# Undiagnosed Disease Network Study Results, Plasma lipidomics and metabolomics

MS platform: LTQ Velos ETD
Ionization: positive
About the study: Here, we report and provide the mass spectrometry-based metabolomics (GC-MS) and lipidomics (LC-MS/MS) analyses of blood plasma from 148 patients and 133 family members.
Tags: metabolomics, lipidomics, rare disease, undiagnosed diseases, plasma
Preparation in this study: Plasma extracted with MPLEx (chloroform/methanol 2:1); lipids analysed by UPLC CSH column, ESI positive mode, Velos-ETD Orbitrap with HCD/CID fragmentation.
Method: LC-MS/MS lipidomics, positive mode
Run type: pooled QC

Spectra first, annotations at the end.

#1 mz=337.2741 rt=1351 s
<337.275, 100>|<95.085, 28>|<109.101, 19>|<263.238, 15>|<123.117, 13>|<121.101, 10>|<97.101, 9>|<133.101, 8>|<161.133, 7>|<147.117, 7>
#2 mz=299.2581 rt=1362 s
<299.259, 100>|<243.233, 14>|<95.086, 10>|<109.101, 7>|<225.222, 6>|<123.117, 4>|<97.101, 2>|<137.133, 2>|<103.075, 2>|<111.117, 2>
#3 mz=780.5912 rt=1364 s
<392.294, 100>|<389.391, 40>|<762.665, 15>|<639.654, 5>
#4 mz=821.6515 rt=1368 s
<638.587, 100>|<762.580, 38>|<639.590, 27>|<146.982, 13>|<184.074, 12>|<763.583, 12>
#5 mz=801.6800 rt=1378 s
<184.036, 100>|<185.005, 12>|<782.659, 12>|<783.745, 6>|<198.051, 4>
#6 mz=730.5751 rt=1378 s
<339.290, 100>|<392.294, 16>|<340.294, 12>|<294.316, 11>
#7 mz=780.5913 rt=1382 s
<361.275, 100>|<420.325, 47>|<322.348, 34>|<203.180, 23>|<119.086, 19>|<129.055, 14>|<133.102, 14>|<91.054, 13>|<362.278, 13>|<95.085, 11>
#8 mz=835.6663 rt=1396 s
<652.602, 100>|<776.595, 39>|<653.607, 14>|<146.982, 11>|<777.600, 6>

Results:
1 (337.2741): The ion is C21H37O3+.
Peaks: m/z 95.085 C7H11+; m/z 97.101 C7H13+; m/z 109.101 C8H13+; m/z 121.101 C9H13+; m/z 123.117 C9H15+; m/z 133.101 C10H13+; m/z 147.117 C11H15+ (C10H22O3 lost); m/z 161.133 C12H17+ (C9H20O3 lost); m/z 263.238 C18H31O+ (C3H6O2 lost); m/z 337.275 C21H37O3+ precursor
2 (299.2581): The ion is C18H35O3+. Class: Glycerolipids.
Peaks: m/z 95.086 C7H11+; m/z 97.101 C7H13+; m/z 103.075 C5H11O2+ (C13H24O lost); m/z 109.101 C8H13+ (C10H22O3 lost); m/z 111.117 C8H15+ (C10H20O3 lost); m/z 123.117 C9H15+ (C9H20O3 lost); m/z 137.133 C10H17+ (C8H18O3 lost); m/z 225.222 C15H29O+ (C3H6O2 lost); m/z 243.233 C15H31O2+ (C3H4O lost); m/z 299.259 C18H35O3+ precursor
3 (780.5912): The ion is C45H83NO7P+.
4 (821.6515): Likely formula C46H91N2O6P ([M+Na]+, ion C46H91N2NaO6P+). Class: Sphingolipids.
Peaks: m/z 146.982 C2H5NaO4P+; m/z 762.580 C43H82NNaO6P+ (C3H9N lost)
5 (801.6800): Unknown.
6 (730.5751): The ion is C41H81NO7P+. Class: Glycerophospholipids.
Peaks: m/z 294.316 C20H40N+; m/z 339.290 C21H39O3+
7 (780.5913): The ion is C45H83NO7P+. Class: Glycerophospholipids.
Peaks: m/z 91.054 C7H7+; m/z 95.085 C7H11+; m/z 119.086 C9H11+; m/z 129.055 C6H9O3+; m/z 133.102 C10H13+; m/z 203.180 C15H23+; m/z 322.348 C22H44N+; m/z 361.275 C23H37O3+
8 (835.6663): Lipid SM 42:2;O2 (C47H93N2O6P, [M+Na]+); chains and positions are not fixed.
Peaks: m/z 146.982 C2H5NaO4P+; m/z 776.595 C44H84NNaO6P+ (C3H9N lost)
